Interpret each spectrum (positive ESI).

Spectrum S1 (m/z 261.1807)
98.0593,"0.02"
118.0869,"0.38" = C5H12NO2+
118.8921,"0.01"
144.1016,"1.00" = C7H14NO2+
145.1002,"0.04" = C11H13+
-> Ion formula C12H25N2O4+; adduct and structure open. RT = 14.8 min

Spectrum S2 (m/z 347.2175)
60.0815,"0.12" = C3H10N+
71.0517,"0.02"
85.0285,"0.15" = C4H5O2+
145.0500,"0.05" = C6H9O4+
177.0815,"0.04"
187.1496,"0.01"
189.1241,"0.02"
203.9538,"0.02"
204.1226,"1.00" = C9H18NO4+
205.1272,"0.02"
228.2150,"0.03"
242.0653,"0.04"
288.0810,"0.02"
-> Ion formula C16H31N2O6+; adduct and structure open. RT = 15.0 min

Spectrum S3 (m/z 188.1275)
57.0322,"0.07"
58.0655,"0.86" = C3H8N+
72.0804,"0.06" = C4H10N+
84.0796,"0.01"
86.0981,"0.02"
114.0914,"0.43" = C6H12NO+
170.1145,"0.08"
188.1271,"1.00" = C9H18NO3+ precursor
-> Ion formula C9H18NO3+; adduct and structure open. RT = 16.3 min

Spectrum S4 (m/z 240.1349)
43.0183,"0.36" = C2H3O+
43.0423,"0.01"
45.0458,"0.08"
73.0403,"0.04" = C2H5N2O+
83.0604,"0.02"
85.0292,"0.02"
95.0571,"0.06"
108.0679,"0.08"
110.0701,"0.47" = C5H8N3+
111.0723,"0.04"
123.0672,"0.10" = C7H9NO+•
135.0047,"0.03"
156.0794,"0.02"
158.1484,"0.09"
166.1059,"0.05"
176.1176,"0.12" = C10H14N3+
179.1170,"0.17" = C10H15N2O+
194.1274,"1.00" = C10H16N3O+
195.1066,"0.01"
195.1311,"0.06"
222.1143,"0.02"
223.1057,"0.03"
-> Likely formula C11H17N3O3 ([M+H]+, ion C11H18N3O3+). Likely class: Carboxylic acids and derivatives. RT = 24.4 min

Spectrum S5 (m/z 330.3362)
43.0176,"0.12" = C2H3O+
45.0342,"0.09" = C2H5O+
57.0705,"0.05" = C4H9+
80.0218,"0.03"
83.0489,"0.04" = C5H7O+
88.0750,"0.23" = C4H10NO+
106.0858,"0.05" = C4H12NO2+
136.0495,"0.10"
171.0962,"0.02"
182.0817,"0.03"
204.1565,"0.07"
204.1995,"0.01"
213.1955,"0.08"
286.2152,"0.09"
312.1299,"0.03"
312.3237,"0.07" = C20H42NO+
330.3367,"1.00" = C20H44NO2+ precursor
-> Ion formula C20H44NO2+; adduct and structure open. RT = 24.9 min.
Possible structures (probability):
- eicosanoate, CCCCCCCCCCCCCCCCCCCC(=O)O as [M+NH4]+: 0.30
- 2-[hexadecyl(2-hydroxyethyl)amino]ethanol, CCCCCCCCCCCCCCCCN(CCO)CCO as [M+H]+: 0.05
- Methyl nonadecanoate, CCCCCCCCCCCCCCCCCCC(=O)OC as [M+NH4]+: 0.04
- other: 0.61

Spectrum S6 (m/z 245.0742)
43.0541,"0.74" = C3H7+
83.0215,"0.04"
114.0885,"0.15"
199.0853,"1.00" = C12H11N2O+
199.1506,"0.04"
228.0364,"0.14"
-> Level 4: C13H12N2OS | [M+H]+. RT = 27.2 min

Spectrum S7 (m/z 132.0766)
41.0397,"0.04"
43.0293,"0.10"
44.0500,"1.00" = C2H6N+
62.9288,"0.12"
68.0493,"0.19"
72.0565,"0.01"
86.0603,"0.18"
87.0771,"0.02"
90.0549,"0.10" = C3H8NO2+
114.0658,"0.02"
-> Likely formula C4H9N3O2 ([M+H]+, ion C4H10N3O2+). Likely class: Carboxylic acids and derivatives. RT = 27.7 min.
Possible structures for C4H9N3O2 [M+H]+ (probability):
- Creatine, CN(CC(=O)O)C(=N)N: 0.38
- other: 0.62

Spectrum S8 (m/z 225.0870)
43.0192,"0.28"
81.0318,"0.31"
84.0440,"0.26" = C4H6NO+
85.0276,"0.40" = C4H5O2+
91.0547,"0.14" = C7H7+
95.0843,"0.12"
96.0442,"0.05" = C5H6NO+
109.0632,"0.33"
114.0543,"0.29" = C5H8NO2+
119.0491,"0.25" = C8H7O+
130.0502,"0.36" = C5H8NO3+
131.0335,"0.29" = C5H7O4+
134.0604,"1.00" = C8H8NO+
136.0760,"0.06" = C8H10NO+
157.0578,"0.13"
161.1295,"0.16"
162.0537,"0.34" = C9H8NO2+
179.0765,"0.23"
180.0634,"0.68"
208.0581,"0.46"
210.8590,"0.10"
225.0898,"0.14"
-> Likely formula C10H12N2O4 ([M+H]+, ion C10H13N2O4+). Likely class: Carboxylic acids and derivatives. RT = 39.6 min.
Possible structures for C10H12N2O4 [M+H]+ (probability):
- NC(=O)CCC(N=Cc1ccco1)C(=O)O (in silico): 0.19
- other: 0.81

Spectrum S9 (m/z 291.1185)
58.0640,"0.11" = C3H8N+
68.0497,"0.11" = C4H6N+
69.0345,"0.14"
81.0346,"0.18"
84.0437,"0.34" = C4H6NO+
88.0757,"0.15" = C4H10NO+
97.0272,"0.31" = C5H5O2+
110.0580,"0.11"
114.0533,"0.15"
125.0226,"0.13" = C6H5O3+
127.0364,"0.17"
130.0496,"1.00" = C5H8NO3+
140.0706,"0.18" = C7H10NO2+
142.0491,"0.16" = C6H8NO3+
157.0583,"0.21"
180.0623,"0.14"
208.0625,"0.40"
225.0833,"0.34"
227.1021,"0.12" = C10H15N2O4+
237.0865,"0.14" = C11H13N2O4+
243.2538,"0.15"
273.1108,"0.35"
-> Ion formula C11H19N2O7+; adduct and structure open. Likely class: Carboxylic acids and derivatives. RT = 40.3 min.
Possible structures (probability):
- Chrysopine, NC(=O)CCC1NCC2(OCC(O)C(O)C2O)OC1=O as [M+H]+: 0.24
- NC(=O)CCC(NCC(=O)C(O)C(O)C(O)CO)C(=O)O as [M+H-H2O]+: 0.21
- other: 0.55

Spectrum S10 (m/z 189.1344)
56.0501,"0.26" = C3H6N+
60.0806,"0.03"
67.0539,"0.04" = C5H7+
84.0807,"1.00" = C5H10N+
85.0649,"0.01"
86.0980,"0.05"
102.0542,"0.10" = C4H8NO2+
102.0908,"0.05" = C5H12NO+
109.0719,"0.04"
126.1024,"0.08" = C6H12N3+
130.0859,"0.31" = C6H12NO2+
135.0513,"0.04"
144.1119,"0.44"
148.0899,"0.03"
155.0815,"0.10"
157.0660,"0.02"
172.1084,"0.04"
-> Ion formula C7H17N4O2+; adduct and structure open. Likely class: Carboxylic acids and derivatives. RT = 43.6 min

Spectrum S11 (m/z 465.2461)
45.0454,"0.21"
84.0803,"0.11" = C5H10N+
97.0623,"0.04"
120.0411,"0.04"
120.0808,"0.35" = C8H10N+
129.1026,"0.21" = C6H13N2O+
141.0914,"0.07" = C8H13O2+
147.1124,"0.18" = C6H15N2O2+
166.0814,"0.06" = C4H12N3O4+
166.0948,"0.04"
172.0691,"0.18"
260.1005,"0.11"
267.1483,"0.04" = C17H19N2O+
294.1776,"0.12" = C10H24N5O5+
304.1667,"0.05"
319.1395,"0.05" = C15H19N4O4+
323.9971,"0.05"
351.2034,"0.12" = C17H27N4O4+
352.2028,"0.03"
448.2193,"0.25" = C21H30N5O6+
449.2178,"0.03"
465.2419,"1.00" = C21H33N6O6+ precursor
-> Likely formula C21H32N6O6 ([M+H]+, ion C21H33N6O6+). Likely class: Polypeptides. RT = 44.1 min.
Possible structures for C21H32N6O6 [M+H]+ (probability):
- NCCCCC(NC(=O)C(Cc1ccccc1)NC(=O)CNC(=O)C(N)CC(N)=O)C(=O)O (in silico): 0.21
- other: 0.79

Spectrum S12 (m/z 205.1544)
43.0540,"0.29" = C3H7+
60.0803,"0.78" = C3H10N+
65.0390,"0.42" = C5H5+
65.0729,"0.06"
65.9936,"0.09"
67.0406,"0.18"
71.0483,"0.20" = C4H7O+
78.9852,"0.21"
81.0702,"0.16" = C6H9+
83.0494,"0.13" = C5H7O+
98.0818,"0.06"
100.0759,"0.85" = C5H10NO+
107.0864,"0.14" = C8H11+
110.0576,"0.56"
128.0700,"1.00" = C6H10NO2+
129.0687,"0.32"
130.1210,"0.71"
143.1528,"0.65"
146.0812,"0.71" = C6H12NO3+
147.0126,"0.09"
164.0793,"0.17"
205.1534,"0.33" = C9H21N2O3+ precursor
-> Ion formula C9H21N2O3+; adduct and structure open. Likely class: Carboxylic acids and derivatives. RT = 44.6 min.
Possible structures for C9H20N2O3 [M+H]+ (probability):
- 3-Hydroxy-N6,N6,N6-trimethyl-lysine, C[N+](C)(C)CCCC(O)C(N)C(=O)[O-]: 0.38
- other: 0.62

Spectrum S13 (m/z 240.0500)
43.0186,"0.20" = C2H3O+
45.0338,"0.21" = C2H5O+
46.0376,"0.04"
81.0684,"0.05"
90.0316,"0.11"
90.0617,"0.01"
108.0396,"0.06"
123.0425,"0.04"
136.0387,"0.55" = C7H6NO2+
154.0452,"0.19"
164.0342,"0.23" = C8H6NO3+
178.0473,"0.13"
182.0465,"0.08"
194.0430,"0.03"
196.0602,"0.31" = C9H10NO4+
240.0502,"1.00" = C10H10NO6+ precursor
-> Likely formula C10H9NO6 ([M+H]+, ion C10H10NO6+). RT = 50.0 min

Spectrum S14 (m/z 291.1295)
44.0500,"0.08" = C2H6N+
72.0818,"0.09"
75.0632,"0.14"
85.0781,"0.09"
88.0400,"0.14" = C3H6NO2+
113.0703,"0.20" = C5H9N2O+
116.0657,"0.07"
122.0799,"0.08"
129.0636,"0.05"
130.0459,"0.06"
132.0637,"0.38"
134.0927,"0.11" = C4H12N3O2+
158.0936,"0.22"
159.0751,"0.19"
160.0602,"1.00" = C6H10NO4+
170.1193,"0.11"
187.0951,"0.07"
189.0882,"0.08"
208.0616,"0.13"
243.2503,"0.12"
246.1099,"0.24"
272.0089,"0.08"
-> Likely formula C10H18N4O6 ([M+H]+, ion C10H19N4O6+). Likely class: Carboxylic acids and derivatives. RT = 59.2 min.
Possible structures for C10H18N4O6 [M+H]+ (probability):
- NC(=O)CN(CCN(CC(=O)O)CC(=O)O)CC(N)=O: 0.31
- NC(=O)CN(CCN(CC(N)=O)CC(=O)O)CC(=O)O: 0.15
- NC(=O)CN(CCN(CNC=O)CC(=O)O)COC=O: 0.04
- other: 0.50

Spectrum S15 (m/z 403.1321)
43.0164,"0.02"
45.0446,"0.03"
70.0643,"0.03" = C4H8N+
123.0446,"0.01" = C7H7O2+
221.0721,"0.01" = C14H9N2O+
226.1747,"0.01"
244.0761,"0.03"
270.0761,"0.02"
283.2618,"0.01"
287.1109,"0.03"
299.1174,"0.01"
301.1355,"0.06" = C11H22N2NaO6+
313.1359,"0.03" = C12H22N2NaO6+
313.9644,"0.01"
315.1505,"0.01" = C12H24N2NaO6+
340.3588,"0.01"
344.1157,"0.03"
344.1715,"0.01"
345.1270,"0.13"
345.2390,"0.01"
359.1420,"0.01" = C13H24N2NaO8+
403.1313,"1.00" = C14H24N2NaO10+ precursor
-> [M+Na]+ of C14H24N2O10: EGTA, O=C(O)CN(CCOCCOCCN(CC(=O)O)CC(=O)O)CC(=O)O. Likely class: Carboxylic acids and derivatives. RT = 62.6 min.
Possible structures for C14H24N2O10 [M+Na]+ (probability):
- EGTA, O=C(O)CN(CCOCCOCCN(CC(=O)O)CC(=O)O)CC(=O)O: 0.95
- other: 0.05

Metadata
Source: Homo sapiens
Mass spectrometer: 6545 Q-TOF LC/MS
Dose: 8 uL injection
Title: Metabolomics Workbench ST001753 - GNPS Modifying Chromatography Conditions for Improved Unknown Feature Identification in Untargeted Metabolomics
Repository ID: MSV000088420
